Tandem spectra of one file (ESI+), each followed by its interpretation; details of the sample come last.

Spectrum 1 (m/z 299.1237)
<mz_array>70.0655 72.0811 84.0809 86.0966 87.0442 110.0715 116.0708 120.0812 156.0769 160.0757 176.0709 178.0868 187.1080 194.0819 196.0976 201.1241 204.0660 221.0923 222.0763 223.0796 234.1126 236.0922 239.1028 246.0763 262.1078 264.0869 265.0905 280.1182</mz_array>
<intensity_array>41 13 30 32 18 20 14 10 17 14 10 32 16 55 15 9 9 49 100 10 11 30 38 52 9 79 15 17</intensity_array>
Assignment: Best ion formula, uncertain: C13H19N2O6+. (p = 0.74). It comes off at 0.9 min.
Chance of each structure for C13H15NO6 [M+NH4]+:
O=C(O)CCc1cc(O)c2n(c1=O)C(C(=O)O)CCC2 (0.16)
none of these (0.84)

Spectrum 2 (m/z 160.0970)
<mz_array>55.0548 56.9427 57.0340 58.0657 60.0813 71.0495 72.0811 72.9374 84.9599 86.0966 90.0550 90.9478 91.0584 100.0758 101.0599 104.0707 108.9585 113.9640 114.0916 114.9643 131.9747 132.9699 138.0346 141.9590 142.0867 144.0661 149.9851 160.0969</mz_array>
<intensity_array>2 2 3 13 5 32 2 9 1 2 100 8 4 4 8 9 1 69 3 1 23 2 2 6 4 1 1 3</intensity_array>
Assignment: C7H14NO3+; most likely C7H13NO3 as [M+H]+. No structure assigned. (p = 0.92). It comes off at 0.9 min.

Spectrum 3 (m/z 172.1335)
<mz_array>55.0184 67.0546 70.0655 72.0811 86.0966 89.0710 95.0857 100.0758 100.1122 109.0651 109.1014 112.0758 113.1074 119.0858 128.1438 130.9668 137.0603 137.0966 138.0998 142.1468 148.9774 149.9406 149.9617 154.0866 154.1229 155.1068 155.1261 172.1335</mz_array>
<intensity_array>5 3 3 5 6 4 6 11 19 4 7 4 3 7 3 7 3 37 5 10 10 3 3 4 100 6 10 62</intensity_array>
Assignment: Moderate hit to gabapentin, NCC1(CC(=O)O)CCCCC1; C9H17NO2 as [M+H]+. The formula is firmer than the structure. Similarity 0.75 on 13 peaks. It comes off at 1.1 min.

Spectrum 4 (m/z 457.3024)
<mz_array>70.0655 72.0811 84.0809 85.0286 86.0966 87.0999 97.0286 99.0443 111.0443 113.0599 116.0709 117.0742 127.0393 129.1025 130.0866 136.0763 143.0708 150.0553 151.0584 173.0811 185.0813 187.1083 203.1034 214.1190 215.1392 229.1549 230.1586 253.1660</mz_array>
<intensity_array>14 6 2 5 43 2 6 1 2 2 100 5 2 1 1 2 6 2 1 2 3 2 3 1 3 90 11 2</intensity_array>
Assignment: The ion is C22H41N4O6+. (p = 0.99). It comes off at 0.9 min.

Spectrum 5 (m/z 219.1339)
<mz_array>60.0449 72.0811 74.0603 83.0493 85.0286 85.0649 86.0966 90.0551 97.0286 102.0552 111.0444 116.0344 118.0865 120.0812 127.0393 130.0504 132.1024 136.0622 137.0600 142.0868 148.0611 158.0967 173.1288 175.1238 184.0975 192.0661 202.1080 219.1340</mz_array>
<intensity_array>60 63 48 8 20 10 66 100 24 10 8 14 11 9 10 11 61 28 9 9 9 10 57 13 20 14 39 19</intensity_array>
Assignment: The ion is C9H19N2O4+. (p = 1.00). It comes off at 0.9 min.

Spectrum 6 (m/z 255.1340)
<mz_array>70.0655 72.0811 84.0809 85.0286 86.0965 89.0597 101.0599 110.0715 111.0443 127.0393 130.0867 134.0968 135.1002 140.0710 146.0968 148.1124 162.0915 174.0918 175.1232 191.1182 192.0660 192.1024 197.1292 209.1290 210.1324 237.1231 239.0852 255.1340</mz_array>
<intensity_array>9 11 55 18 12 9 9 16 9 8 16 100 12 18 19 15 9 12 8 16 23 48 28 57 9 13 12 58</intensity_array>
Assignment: The ion is C12H19N2O4+. (p = 0.99). It comes off at 1.0 min.

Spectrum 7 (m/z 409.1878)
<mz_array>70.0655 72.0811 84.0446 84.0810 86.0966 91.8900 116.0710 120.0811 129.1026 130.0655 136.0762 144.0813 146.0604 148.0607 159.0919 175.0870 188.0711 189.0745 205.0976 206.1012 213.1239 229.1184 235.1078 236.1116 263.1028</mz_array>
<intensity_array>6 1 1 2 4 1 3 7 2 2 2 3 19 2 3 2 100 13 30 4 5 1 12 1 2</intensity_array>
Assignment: The ion is C22H25N4O4+. (p = 0.99). It comes off at 1.0 min.
Chance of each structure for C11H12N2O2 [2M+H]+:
Tryptophan, NC(Cc1c[nH]c2ccccc12)C(=O)O (0.30)
none of these (0.70)

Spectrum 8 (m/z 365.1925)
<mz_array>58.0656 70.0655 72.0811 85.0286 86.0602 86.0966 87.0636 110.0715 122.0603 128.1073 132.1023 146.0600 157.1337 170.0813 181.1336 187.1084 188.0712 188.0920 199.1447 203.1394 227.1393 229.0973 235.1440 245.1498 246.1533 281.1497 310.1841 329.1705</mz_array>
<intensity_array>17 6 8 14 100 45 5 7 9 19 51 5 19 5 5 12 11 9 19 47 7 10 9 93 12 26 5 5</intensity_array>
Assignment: C15H29N2O8+; most likely C15H28N2O8 as [M+H]+. No structure assigned. (p = 0.94). It comes off at 1.1 min.

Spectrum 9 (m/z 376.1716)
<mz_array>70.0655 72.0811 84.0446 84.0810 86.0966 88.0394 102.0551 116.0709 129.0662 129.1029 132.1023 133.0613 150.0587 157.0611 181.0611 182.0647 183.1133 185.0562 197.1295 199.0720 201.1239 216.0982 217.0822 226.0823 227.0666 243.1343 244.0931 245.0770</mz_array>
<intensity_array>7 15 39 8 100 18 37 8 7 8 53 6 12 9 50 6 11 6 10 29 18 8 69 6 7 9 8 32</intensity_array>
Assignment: C15H26N3O8+; most likely C15H25N3O8 as [M+H]+. No structure assigned. Class: Polypeptides. (p = 0.97). It comes off at 0.9 min.
Chance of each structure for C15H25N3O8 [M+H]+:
Asp-Glu-Leu, CC(C)CC(NC(=O)C(CCC(=O)O)NC(=O)C(N)CC(=O)O)C(=O)O (0.10)
Asp-Glu-Ile, CCC(C)C(NC(=O)C(CCC(=O)O)NC(=O)C(N)CC(=O)O)C(=O)O (0.07)
Glu-Asp-Ile, CCC(C)C(NC(=O)C(CC(=O)O)NC(=O)C(N)CCC(=O)O)C(=O)O (0.04)
none of these (0.79)

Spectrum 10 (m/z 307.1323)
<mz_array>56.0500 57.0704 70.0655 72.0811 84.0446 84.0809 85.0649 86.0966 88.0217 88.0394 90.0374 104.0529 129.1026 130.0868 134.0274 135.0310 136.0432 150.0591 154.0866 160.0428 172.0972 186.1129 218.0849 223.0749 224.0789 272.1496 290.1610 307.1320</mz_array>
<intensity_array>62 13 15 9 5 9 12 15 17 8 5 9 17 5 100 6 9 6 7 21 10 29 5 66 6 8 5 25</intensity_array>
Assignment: [M+H]+ of C12H22N2O5S; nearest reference CCCCC(=O)NC(CCSCC(N)C(=O)O)C(=O)O, or a close isomer. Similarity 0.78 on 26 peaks. It comes off at 0.9 min.

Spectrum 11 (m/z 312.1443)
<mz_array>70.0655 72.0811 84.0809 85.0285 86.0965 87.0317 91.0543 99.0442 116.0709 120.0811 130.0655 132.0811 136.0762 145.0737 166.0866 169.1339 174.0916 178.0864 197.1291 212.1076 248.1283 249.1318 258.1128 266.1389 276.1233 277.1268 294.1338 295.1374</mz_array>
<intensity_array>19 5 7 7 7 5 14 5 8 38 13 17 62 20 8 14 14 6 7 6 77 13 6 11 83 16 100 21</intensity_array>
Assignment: C15H22NO6+; most likely C15H21NO6 as [M+H]+. No structure assigned. (p = 0.94). It comes off at 0.9 min.

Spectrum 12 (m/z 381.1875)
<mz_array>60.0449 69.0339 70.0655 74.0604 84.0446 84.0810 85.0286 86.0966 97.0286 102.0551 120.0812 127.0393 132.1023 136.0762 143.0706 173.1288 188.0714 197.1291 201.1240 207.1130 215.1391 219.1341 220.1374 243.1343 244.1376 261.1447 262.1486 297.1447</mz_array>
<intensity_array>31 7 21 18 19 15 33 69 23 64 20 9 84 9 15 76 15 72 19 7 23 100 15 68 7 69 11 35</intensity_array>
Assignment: C15H29N2O9+; most likely C15H28N2O9 as [M+H]+. No structure assigned. Class: Carboxylic acids and derivatives. (p = 0.99). It comes off at 0.9 min.

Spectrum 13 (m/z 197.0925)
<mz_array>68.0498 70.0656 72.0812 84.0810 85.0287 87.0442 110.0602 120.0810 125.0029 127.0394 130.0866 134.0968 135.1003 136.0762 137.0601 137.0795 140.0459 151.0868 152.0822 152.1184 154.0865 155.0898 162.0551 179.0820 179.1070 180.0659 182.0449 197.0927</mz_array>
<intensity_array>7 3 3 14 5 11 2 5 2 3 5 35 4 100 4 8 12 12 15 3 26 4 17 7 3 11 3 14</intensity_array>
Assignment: The ion is C9H13N2O3+. (p = 0.93). It comes off at 1.0 min.

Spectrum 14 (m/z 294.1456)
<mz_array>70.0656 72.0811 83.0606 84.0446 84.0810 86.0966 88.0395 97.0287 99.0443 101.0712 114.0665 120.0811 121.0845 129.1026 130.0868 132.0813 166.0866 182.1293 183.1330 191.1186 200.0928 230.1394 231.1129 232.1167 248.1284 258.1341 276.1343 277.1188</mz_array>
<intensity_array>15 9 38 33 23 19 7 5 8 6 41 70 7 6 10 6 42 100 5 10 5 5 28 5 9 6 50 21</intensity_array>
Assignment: C14H20N3O4+; most likely C14H19N3O4 as [M+H]+. No structure assigned. (p = 0.97). It comes off at 0.9 min.
Chance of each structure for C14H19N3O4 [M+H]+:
Gln-Phe, NC(=O)CCC(N)C(=O)NC(Cc1ccccc1)C(=O)O (0.44)
none of these (0.56)

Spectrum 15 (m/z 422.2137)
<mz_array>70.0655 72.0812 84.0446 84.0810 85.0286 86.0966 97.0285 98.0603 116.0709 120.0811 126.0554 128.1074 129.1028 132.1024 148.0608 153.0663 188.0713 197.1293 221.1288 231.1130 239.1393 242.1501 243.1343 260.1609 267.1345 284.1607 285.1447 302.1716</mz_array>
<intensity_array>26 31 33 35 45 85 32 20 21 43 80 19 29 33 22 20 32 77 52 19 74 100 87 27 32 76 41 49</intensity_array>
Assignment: The ion is C17H32N3O9+. This ion alone may not settle the call. (p = 0.94). It comes off at 1.0 min.

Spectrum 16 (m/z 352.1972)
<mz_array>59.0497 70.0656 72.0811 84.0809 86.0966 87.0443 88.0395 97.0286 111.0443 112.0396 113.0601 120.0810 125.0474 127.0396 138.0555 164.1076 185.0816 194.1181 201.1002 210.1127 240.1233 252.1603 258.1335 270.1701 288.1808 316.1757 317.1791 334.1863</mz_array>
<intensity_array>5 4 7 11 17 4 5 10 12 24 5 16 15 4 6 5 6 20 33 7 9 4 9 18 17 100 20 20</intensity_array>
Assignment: C15H30NO8+; most likely C15H29NO8 as [M+H]+. No structure assigned. (p = 0.85). It comes off at 1.1 min.

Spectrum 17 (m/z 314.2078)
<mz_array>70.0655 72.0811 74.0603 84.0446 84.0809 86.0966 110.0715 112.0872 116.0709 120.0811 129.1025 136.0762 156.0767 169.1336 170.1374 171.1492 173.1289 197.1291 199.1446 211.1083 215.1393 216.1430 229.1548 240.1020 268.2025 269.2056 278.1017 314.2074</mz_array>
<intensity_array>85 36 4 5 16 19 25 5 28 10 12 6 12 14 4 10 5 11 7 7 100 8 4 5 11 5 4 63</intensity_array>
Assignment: C15H28N3O4+; most likely C15H27N3O4 as [M+H]+. No structure assigned. (p = 0.92). It comes off at 1.1 min.

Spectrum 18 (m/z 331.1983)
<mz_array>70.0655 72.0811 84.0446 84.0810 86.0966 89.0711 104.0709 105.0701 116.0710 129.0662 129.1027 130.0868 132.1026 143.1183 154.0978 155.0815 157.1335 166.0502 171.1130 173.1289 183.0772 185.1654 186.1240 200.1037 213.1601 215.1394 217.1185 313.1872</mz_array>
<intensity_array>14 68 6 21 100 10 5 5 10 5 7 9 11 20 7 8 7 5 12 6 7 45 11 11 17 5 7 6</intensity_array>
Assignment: C14H27N4O5+; most likely C14H26N4O5 as [M+H]+. No structure assigned. (p = 0.96). It comes off at 0.9 min.
Chance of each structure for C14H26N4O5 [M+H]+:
Ala-Gln-Ile, CCC(C)C(NC(=O)C(CCC(N)=O)NC(=O)C(C)N)C(=O)O (0.07)
Ala-Gln-Leu, CC(C)CC(NC(=O)C(CCC(N)=O)NC(=O)C(C)N)C(=O)O (0.05)
none of these (0.88)

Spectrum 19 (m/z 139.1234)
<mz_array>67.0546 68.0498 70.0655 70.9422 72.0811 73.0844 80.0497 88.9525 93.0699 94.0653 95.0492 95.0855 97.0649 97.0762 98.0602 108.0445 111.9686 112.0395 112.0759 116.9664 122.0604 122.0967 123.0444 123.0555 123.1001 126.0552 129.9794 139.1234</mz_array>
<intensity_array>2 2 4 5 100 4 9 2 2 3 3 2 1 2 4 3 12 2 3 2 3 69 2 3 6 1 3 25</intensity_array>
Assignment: C8H15N2+; most likely C8H14N2 as [M+H]+. No structure assigned. (p = 0.90). It comes off at 1.1 min.
Chance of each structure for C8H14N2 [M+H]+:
4-pyrrol-1-ylbutan-1-amine, NCCCCn1cccc1 (0.41)
none of these (0.59)

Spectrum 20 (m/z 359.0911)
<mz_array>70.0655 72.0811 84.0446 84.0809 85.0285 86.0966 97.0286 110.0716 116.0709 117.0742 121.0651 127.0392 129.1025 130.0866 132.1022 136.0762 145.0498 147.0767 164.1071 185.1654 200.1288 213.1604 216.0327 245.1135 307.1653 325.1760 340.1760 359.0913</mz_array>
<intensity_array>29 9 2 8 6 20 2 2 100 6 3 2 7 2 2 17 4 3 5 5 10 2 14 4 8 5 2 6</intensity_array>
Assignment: C14H19N2O7S+; most likely C14H18N2O7S as [M+H]+. No structure assigned. (p = 0.96). It comes off at 0.9 min.
Chance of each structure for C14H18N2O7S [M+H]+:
NC(Cc1ccc(OS(=O)(=O)O)cc1)C(=O)N1CCCC1C(=O)O (in silico) (0.21)
none of these (0.79)

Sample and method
Source: Homo sapiens
Mass spectrometer: Q Exactive
Preparation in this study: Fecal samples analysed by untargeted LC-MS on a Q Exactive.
Clinical group: inflammatory bowel disease
Material: feces
Title: IBD Stool Samples Metabolomics
